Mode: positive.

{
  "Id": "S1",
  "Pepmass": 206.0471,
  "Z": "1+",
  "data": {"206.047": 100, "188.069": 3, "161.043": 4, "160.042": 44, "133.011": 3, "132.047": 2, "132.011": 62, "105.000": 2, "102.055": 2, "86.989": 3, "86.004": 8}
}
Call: Ion C7H12NO4S+, likely [M+H]+ of C7H11NO4S; structure open. RT = 3.5 min.
Peak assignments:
  86.989 C3H3OS+
  132.011 C4H6NO2S+ (loss of C3H6O2)
  160.042 C6H10NO2S+ (loss of CH2O2)
  206.047 C7H12NO4S+ (precursor)
Chance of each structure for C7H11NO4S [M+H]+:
  2-ethoxycarbonyl-1,3-thiazolidine-4-carboxylic acid, CCOC(=O)C1NC(C(=O)O)CS1 0.18
  CC(C(=O)O)C1NC(C(=O)O)CS1 (in silico) 0.09
  not listed 0.73

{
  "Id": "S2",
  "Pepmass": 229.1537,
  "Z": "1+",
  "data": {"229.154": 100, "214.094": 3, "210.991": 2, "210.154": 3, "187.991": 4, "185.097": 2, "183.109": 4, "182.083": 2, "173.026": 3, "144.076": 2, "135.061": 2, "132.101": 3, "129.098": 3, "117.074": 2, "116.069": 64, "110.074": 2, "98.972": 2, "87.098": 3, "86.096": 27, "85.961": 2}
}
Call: Ion C11H21N2O3+, likely [M+H]+ of C11H20N2O3; structure open. Class: Carboxylic acids and derivatives. RT = 3.3 min.
Peak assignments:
  86.096 C5H12N+
  116.069 C5H10NO2+
  132.101 C6H14NO2+ (loss of C5H7NO)
  229.154 C11H21N2O3+ (precursor)
Chance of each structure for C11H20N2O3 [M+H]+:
  H-Ile-Pro-OH, CCC(C)C(N)C(=O)N1CCCC1C(=O)O 0.15
  Leucylproline, CC(C)CC(N)C(=O)N1CCCC1C(=O)O 0.08
  not listed 0.77

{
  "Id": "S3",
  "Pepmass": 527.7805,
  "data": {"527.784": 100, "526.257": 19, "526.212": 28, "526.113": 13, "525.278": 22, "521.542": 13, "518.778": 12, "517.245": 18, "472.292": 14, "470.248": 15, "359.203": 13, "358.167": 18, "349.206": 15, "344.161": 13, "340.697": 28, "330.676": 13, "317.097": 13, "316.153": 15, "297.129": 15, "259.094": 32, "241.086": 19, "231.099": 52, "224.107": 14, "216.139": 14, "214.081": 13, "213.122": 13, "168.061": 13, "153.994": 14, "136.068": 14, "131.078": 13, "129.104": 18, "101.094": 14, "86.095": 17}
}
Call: No confident match or formula. RT = 3.7 min

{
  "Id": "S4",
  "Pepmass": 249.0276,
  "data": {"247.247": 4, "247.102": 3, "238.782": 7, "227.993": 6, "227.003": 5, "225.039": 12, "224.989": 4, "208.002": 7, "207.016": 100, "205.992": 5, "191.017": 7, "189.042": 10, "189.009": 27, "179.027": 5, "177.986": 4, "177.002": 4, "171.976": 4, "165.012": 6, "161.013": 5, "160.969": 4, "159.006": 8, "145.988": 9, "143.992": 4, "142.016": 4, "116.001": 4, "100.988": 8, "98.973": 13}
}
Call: Unassigned. RT = 2.8 min

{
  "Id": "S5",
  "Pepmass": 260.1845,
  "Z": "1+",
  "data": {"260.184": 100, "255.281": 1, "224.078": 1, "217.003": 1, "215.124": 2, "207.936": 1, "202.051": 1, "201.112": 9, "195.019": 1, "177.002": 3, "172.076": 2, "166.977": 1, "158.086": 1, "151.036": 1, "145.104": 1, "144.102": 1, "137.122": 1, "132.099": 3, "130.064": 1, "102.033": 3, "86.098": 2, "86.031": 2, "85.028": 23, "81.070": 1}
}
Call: Composition C13H26NO4+; not identified further. RT = 4.2 min.
Peak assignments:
  81.070 C6H9+
  85.028 C4H5O2+
  102.033 C7H4N+
  260.184 C13H26NO4+ (precursor)

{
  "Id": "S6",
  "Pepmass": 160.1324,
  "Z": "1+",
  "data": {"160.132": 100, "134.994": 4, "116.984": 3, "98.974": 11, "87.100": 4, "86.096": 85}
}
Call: Composition C8H18NO2+; not identified further. RT = 3.7 min.
Peak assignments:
  86.096 C5H12N+ (loss of C3H6O2)
  160.132 C8H18NO2+ (precursor)

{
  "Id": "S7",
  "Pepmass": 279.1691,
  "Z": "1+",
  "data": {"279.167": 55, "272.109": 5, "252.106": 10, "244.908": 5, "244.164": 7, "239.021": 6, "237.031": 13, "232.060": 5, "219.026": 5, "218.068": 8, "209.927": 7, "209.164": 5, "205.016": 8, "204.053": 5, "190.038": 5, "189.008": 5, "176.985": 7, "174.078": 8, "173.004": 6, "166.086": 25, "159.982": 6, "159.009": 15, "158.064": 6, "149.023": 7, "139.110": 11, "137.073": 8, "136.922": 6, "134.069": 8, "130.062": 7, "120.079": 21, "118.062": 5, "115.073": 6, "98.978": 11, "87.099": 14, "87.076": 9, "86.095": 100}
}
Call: Ion C15H23N2O3+, likely [M+H]+ of C15H22N2O3; structure open. RT = 4.0 min.
Peak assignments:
  86.095 C5H12N+
  115.073 C6H11O2+
  120.079 C8H10N+
  139.110 C9H15O+
  149.023 C8H5O3+
  166.086 C9H12NO2+
  209.164 C12H21N2O+ (loss of C3H2O2)
  279.167 C15H23N2O3+ (precursor)
Chance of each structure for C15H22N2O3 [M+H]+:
  H-Leu-Phe-OH, CC(C)CC(N)C(=O)NC(Cc1ccccc1)C(=O)O 0.15
  H-Ile-Phe, CCC(C)C(N)C(=O)NC(Cc1ccccc1)C(=O)O 0.04
  not listed 0.81

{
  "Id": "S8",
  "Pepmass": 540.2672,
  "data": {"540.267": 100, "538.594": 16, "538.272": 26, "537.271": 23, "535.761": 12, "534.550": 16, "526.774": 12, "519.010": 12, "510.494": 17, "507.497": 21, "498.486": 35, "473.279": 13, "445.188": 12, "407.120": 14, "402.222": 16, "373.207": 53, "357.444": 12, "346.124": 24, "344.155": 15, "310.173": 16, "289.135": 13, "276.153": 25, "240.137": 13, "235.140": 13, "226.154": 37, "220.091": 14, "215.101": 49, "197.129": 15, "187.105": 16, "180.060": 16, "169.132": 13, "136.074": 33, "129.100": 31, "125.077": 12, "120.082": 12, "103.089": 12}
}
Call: Unknown. RT = 3.7 min

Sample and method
Organism or sample type: Mus musculus
Instrument: maXis
This injection: health: autism spectrum disorder model
Title: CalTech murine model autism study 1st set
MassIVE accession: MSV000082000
